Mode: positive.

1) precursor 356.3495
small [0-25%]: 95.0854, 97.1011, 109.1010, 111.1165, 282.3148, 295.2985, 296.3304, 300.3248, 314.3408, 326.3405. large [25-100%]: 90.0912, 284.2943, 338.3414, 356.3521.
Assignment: Ion C22H46NO2+, likely [M+H]+ of C22H45NO2; structure open. RT = 34.0 min.
Peak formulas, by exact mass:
  90.0912: C4H12NO+
  95.0854: C7H11+
  97.1011: C7H13+
  109.1010: C8H13+
  111.1165: C8H15+
  282.3148: C19H40N+ loss of C3H6O2
  284.2943: C18H38NO+ loss of C4H8O
  295.2985: C20H39O+ loss of C2H7NO
  296.3304: C20H42N+ loss of C2H4O2
  300.3248: C19H42NO+ loss of C3H4O
  314.3408: C20H44NO+ loss of C2H2O
  326.3405: C21H44NO+ loss of CH2O
  338.3414: C22H44NO+ loss of H2O
  356.3521: C22H46NO2+ precursor

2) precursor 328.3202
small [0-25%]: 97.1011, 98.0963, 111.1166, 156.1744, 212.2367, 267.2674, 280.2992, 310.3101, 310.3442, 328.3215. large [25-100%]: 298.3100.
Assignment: Ion C20H42NO2+, likely [M+H]+ of C20H41NO2; structure open. RT = 34.1 min.
Structure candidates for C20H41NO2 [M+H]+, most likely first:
  NAE 18:0, CCCCCCCCCCCCCCCCCC(=O)NCCO (24%)
  N,N-Dimethylsphingosine, CCCCCCCCCCCCCC=CC(O)C(CO)N(C)C (3%)
  something else (73%)
Peak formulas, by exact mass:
  97.1011: C7H13+
  280.2992: C19H38N+ loss of CH4O2
  298.3100: C19H40NO+ loss of CH2O
  328.3215: C20H42NO2+ precursor

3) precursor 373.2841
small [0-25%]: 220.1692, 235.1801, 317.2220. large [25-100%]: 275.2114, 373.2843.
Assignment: Ion C23H37N2O2+, likely [M+H]+ of C23H36N2O2; structure open. RT = 34.2 min.
Peak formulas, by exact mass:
  235.1801: C14H23N2O+
  275.2114: C17H27N2O+ loss of C6H10O
  373.2843: C23H37N2O2+ precursor

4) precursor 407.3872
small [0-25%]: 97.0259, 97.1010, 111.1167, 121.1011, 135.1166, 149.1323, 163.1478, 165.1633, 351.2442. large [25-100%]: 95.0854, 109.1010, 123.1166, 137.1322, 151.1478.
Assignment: Ion C27H51O2+, likely [M+H]+ of C27H50O2; structure open. RT = 34.9 min.
Peak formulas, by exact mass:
  95.0854: C7H11+
  97.1010: C7H13+
  109.1010: C8H13+
  111.1167: C8H15+
  121.1011: C9H13+
  123.1166: C9H15+
  135.1166: C10H15+
  137.1322: C10H17+
  149.1323: C11H17+
  151.1478: C11H19+
  163.1478: C12H19+
  165.1633: C12H21+

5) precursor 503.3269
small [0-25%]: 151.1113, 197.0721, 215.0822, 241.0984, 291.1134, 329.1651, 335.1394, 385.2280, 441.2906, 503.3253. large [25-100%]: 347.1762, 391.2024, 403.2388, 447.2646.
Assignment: Ion C30H48O4P+, likely [M+H]+ of C30H47O4P; structure open. Class: Benzene and substituted derivatives. RT = 35.0 min.
Structure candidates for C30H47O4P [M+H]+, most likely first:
  bis(2,4-ditert-butylphenyl) 2-hydroxyethyl phosphite, CC(C)(C)c1ccc(OP(OCCO)Oc2ccc(C(C)(C)C)cc2C(C)(C)C)c(C(C)(C)C)c1 (42%)
  something else (58%)
Peak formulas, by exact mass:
  151.1113: C10H15O+
  215.0822: C10H16O3P+
  241.0984: C12H18O3P+
  291.1134: C16H20O3P+
  335.1394: C18H24O4P+
  347.1762: C20H28O3P+
  391.2024: C22H32O4P+
  403.2388: C24H36O3P+
  447.2646: C26H40O4P+ loss of C4H8
  503.3253: C30H48O4P+ precursor

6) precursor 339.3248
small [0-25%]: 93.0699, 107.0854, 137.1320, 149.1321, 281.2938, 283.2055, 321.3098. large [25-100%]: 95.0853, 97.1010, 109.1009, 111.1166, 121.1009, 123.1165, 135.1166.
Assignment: Composition C22H43O2+; not identified further. RT = 35.2 min.
Peak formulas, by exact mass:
  93.0699: C7H9+
  95.0853: C7H11+
  97.1010: C7H13+
  107.0854: C8H11+
  109.1009: C8H13+
  111.1166: C8H15+
  121.1009: C9H13+
  123.1165: C9H15+
  135.1166: C10H15+
  137.1320: C10H17+
  149.1321: C11H17+

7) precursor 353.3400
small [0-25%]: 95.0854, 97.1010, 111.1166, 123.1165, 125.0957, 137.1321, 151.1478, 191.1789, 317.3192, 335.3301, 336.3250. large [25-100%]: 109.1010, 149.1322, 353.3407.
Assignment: Ion C23H45O2+, likely [M+H]+ of C23H44O2; structure open. RT = 35.3 min.
Peak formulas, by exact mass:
  95.0854: C7H11+
  97.1010: C7H13+
  109.1010: C8H13+
  111.1166: C8H15+
  123.1165: C9H15+
  125.0957: C8H13O+
  137.1321: C10H17+
  149.1322: C11H17+
  151.1478: C11H19+
  191.1789: C14H23+
  317.3192: C23H41+ loss of 2 H2O
  335.3301: C23H43O+ loss of H2O
  353.3407: C23H45O2+ precursor

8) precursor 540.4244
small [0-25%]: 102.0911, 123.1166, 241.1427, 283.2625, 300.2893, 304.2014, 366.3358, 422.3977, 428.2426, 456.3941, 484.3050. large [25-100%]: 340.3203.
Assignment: Ion C31H58NO6+, likely [M+H]+ of C31H57NO6; structure open. Class: Fatty Acyls. RT = 35.4 min.
Structure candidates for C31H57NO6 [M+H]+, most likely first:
  CCCCCCCCCCCCCCCC(=O)OCCN1C(C)(C)CC(OC(=O)CCC(=O)O)CC1(C)C (in silico) (22%)
  something else (78%)
Peak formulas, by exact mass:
  123.1166: C9H15+
  283.2625: C18H35O2+
  300.2893: C18H38NO2+
  340.3203: C21H42NO2+
  366.3358: C23H44NO2+

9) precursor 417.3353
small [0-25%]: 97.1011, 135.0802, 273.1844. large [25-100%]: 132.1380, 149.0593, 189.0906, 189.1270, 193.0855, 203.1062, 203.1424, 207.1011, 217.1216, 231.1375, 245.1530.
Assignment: Composition C27H45O3+; not identified further. RT = 35.8 min.
Peak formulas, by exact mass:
  97.1011: C7H13+
  135.0802: C9H11O+
  149.0593: C9H9O2+
  189.0906: C12H13O2+
  189.1270: C13H17O+
  193.0855: C11H13O3+
  203.1062: C13H15O2+
  203.1424: C14H19O+
  207.1011: C12H15O3+
  217.1216: C14H17O2+
  231.1375: C15H19O2+
  245.1530: C16H21O2+
  273.1844: C18H25O2+

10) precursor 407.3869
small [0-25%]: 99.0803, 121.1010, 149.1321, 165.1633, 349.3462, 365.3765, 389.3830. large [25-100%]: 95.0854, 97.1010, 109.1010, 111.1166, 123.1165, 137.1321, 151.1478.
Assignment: Ion C27H51O2+, likely [M+H]+ of C27H50O2; structure open. RT = 36.0 min.
Peak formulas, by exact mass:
  95.0854: C7H11+
  97.1010: C7H13+
  99.0803: C6H11O+
  109.1010: C8H13+
  111.1166: C8H15+
  121.1010: C9H13+
  123.1165: C9H15+
  137.1321: C10H17+
  149.1321: C11H17+
  151.1478: C11H19+
  165.1633: C12H21+
  349.3462: C24H45O+ loss of C3H6O
  365.3765: C25H49O+ loss of C2H2O

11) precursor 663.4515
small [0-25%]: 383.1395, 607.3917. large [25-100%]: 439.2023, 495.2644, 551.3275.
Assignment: [M+H]+, C42H63O4P, CC(C)(C)c1ccc(OP(=O)(Oc2ccc(C(C)(C)C)cc2C(C)(C)C)Oc2ccc(C(C)(C)C)cc2C(C)(C)C)c(C(C)(C)C)c1, Tris(2,4-di-tert-butylphenyl)phosphate [level 2]. Compound class: Organic acids and derivatives / Organic phosphoric acids and derivatives. RT = 36.5 min.
Peak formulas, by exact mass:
  383.1395: C22H24O4P+
  439.2023: C26H32O4P+
  495.2644: C30H40O4P+
  551.3275: C34H48O4P+
  607.3917: C38H56O4P+ loss of C4H8

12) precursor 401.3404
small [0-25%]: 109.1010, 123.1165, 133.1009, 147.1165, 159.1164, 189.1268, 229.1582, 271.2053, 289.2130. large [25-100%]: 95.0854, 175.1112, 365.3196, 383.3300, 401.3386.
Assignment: Composition C27H45O2+; not identified further. Class: Steroids and steroid derivatives. RT = 36.7 min.
Peak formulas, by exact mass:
  95.0854: C7H11+
  109.1010: C8H13+
  123.1165: C9H15+
  133.1009: C10H13+
  147.1165: C11H15+
  159.1164: C12H15+
  175.1112: C12H15O+
  189.1268: C13H17O+
  229.1582: C16H21O+
  271.2053: C19H27O+
  365.3196: C27H41+ loss of 2 H2O
  383.3300: C27H43O+ loss of H2O
  401.3386: C27H45O2+ precursor

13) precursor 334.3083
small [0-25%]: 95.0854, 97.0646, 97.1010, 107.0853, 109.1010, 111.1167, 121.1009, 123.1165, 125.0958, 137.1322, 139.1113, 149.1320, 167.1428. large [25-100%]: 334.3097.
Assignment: Best ion formula, uncertain: C22H40NO+. RT = 36.9 min.
Peak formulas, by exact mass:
  95.0854: C7H11+
  97.0646: C6H9O+
  97.1010: C7H13+
  107.0853: C8H11+
  109.1010: C8H13+
  111.1167: C8H15+
  121.1009: C9H13+
  123.1165: C9H15+
  125.0958: C8H13O+
  137.1322: C10H17+
  139.1113: C9H15O+
  149.1320: C11H17+
  167.1428: C11H19O+
  334.3097: C22H40NO+ precursor

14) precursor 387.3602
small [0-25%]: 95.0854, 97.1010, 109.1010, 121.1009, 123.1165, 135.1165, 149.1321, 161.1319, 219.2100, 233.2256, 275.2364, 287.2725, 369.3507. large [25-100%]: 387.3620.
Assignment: Composition C27H47O+; not identified further. Class: Steroids and steroid derivatives. RT = 37.2 min.
Peak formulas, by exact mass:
  95.0854: C7H11+
  97.1010: C7H13+
  109.1010: C8H13+
  121.1009: C9H13+
  123.1165: C9H15+
  135.1165: C10H15+
  149.1321: C11H17+
  161.1319: C12H17+
  219.2100: C16H27+
  233.2256: C17H29+
  275.2364: C19H31O+
  287.2725: C21H35+
  369.3507: C27H45+ loss of H2O
  387.3620: C27H47O+ precursor

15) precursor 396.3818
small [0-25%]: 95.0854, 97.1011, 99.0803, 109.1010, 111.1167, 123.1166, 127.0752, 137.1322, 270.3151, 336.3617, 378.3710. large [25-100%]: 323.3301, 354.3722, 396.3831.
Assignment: Ion C25H50NO2+, likely [M+H]+ of C25H49NO2; structure open. RT = 37.7 min.
Peak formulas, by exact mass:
  95.0854: C7H11+
  97.1011: C7H13+
  99.0803: C6H11O+
  109.1010: C8H13+
  123.1166: C9H15+
  127.0752: C7H11O2+
  270.3151: C18H40N+
  323.3301: C22H43O+ loss of C3H7NO
  336.3617: C23H46N+ loss of C2H4O2
  354.3722: C23H48NO+ loss of C2H2O
  396.3831: C25H50NO2+ precursor

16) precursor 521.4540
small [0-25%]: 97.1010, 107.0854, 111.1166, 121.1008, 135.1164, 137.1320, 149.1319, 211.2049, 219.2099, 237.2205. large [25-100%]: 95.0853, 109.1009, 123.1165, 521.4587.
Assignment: Ion C33H61O4+, likely [M+H-H2O]+ of C33H62O5; structure open. Class: Glycerolipids. RT = 38.0 min.
Peak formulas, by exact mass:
  95.0853: C7H11+
  97.1010: C7H13+
  107.0854: C8H11+
  109.1009: C8H13+
  111.1166: C8H15+
  121.1008: C9H13+
  123.1165: C9H15+
  135.1164: C10H15+
  137.1320: C10H17+
  149.1319: C11H17+
  211.2049: C14H27O+
  219.2099: C16H27+
  237.2205: C16H29O+
  521.4587: C33H61O4+ precursor

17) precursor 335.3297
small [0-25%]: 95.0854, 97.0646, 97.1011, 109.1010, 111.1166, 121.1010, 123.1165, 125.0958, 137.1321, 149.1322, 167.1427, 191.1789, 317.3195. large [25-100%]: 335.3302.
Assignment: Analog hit: Lactobacillic acid | CCCCCCC1CC1CCCCCCCCCC(=O)O | [M+H-H2O]+ | delta +56.0626 | +C4H8. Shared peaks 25, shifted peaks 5. That gives C23H43O+. Treat the relationship as a lead only. RT = 38.2 min.
Peak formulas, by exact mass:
  95.0854: C7H11+
  97.0646: C6H9O+
  97.1011: C7H13+
  109.1010: C8H13+
  111.1166: C8H15+
  121.1010: C9H13+
  123.1165: C9H15+
  125.0958: C8H13O+
  137.1321: C10H17+
  149.1322: C11H17+
  167.1427: C11H19O+
  191.1789: C14H23+
  317.3195: C23H41+ loss of H2O
  335.3302: C23H43O+ precursor

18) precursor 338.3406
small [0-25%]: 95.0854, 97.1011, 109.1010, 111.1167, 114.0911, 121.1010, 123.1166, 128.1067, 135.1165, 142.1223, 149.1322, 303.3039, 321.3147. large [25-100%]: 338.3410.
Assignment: C22H43NO, seen as [M+H]+: FA 22:1 amide. Double-bond position and branching are not determined. Class: fatty acid amide. RT = 39.6 min.
Peak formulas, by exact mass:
  95.0854: C7H11+
  97.1011: C7H13+
  109.1010: C8H13+
  111.1167: C8H15+
  114.0911: C6H12NO+
  121.1010: C9H13+
  123.1166: C9H15+
  128.1067: C7H14NO+
  135.1165: C10H15+
  142.1223: C8H16NO+
  149.1322: C11H17+
  303.3039: C22H39+ loss of H2O + NH3
  321.3147: C22H41O+ loss of NH3
  338.3410: C22H44NO+ precursor

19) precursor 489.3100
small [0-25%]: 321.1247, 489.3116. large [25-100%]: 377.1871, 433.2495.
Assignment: Ion C29H46O4P+, likely [M+H]+ of C29H45O4P; structure open. RT = 39.7 min.
Structure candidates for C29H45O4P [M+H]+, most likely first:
  bis(2,4-ditert-butylphenyl) methyl phosphate, COP(=O)(Oc1ccc(C(C)(C)C)cc1C(C)(C)C)Oc1ccc(C(C)(C)C)cc1C(C)(C)C (31%)
  something else (69%)
Peak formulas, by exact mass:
  321.1247: C17H22O4P+
  377.1871: C21H30O4P+
  433.2495: C25H38O4P+ loss of C4H8
  489.3116: C29H46O4P+ precursor

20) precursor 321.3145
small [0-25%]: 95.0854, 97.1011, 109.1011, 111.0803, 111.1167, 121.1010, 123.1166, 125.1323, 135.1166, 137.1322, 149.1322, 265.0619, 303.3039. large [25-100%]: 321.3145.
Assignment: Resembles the [M+H-H2O]+ spectrum of Lactobacillic acid (CCCCCCC1CC1CCCCCCCCCC(=O)O, m/z 279.2682); the precursor differs by +C3H6. (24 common, 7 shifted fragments) Ion formula C22H41O+. RT = 39.8 min.
Peak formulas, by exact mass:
  95.0854: C7H11+
  97.1011: C7H13+
  109.1011: C8H13+
  111.0803: C7H11O+
  111.1167: C8H15+
  121.1010: C9H13+
  123.1166: C9H15+
  125.1323: C9H17+
  135.1166: C10H15+
  137.1322: C10H17+
  149.1322: C11H17+
  303.3039: C22H39+ loss of H2O
  321.3145: C22H41O+ precursor

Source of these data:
Sample origin: Homo sapiens
Acquired on: LTQ Orbitrap Velos
Sample: method: lipidomics LC-MS/MS positive mode, HSS T3 column, LTQ Orbitrap Velos; material: primary human airway epithelial cells; treatment: mock infection; time: 0 h
Study: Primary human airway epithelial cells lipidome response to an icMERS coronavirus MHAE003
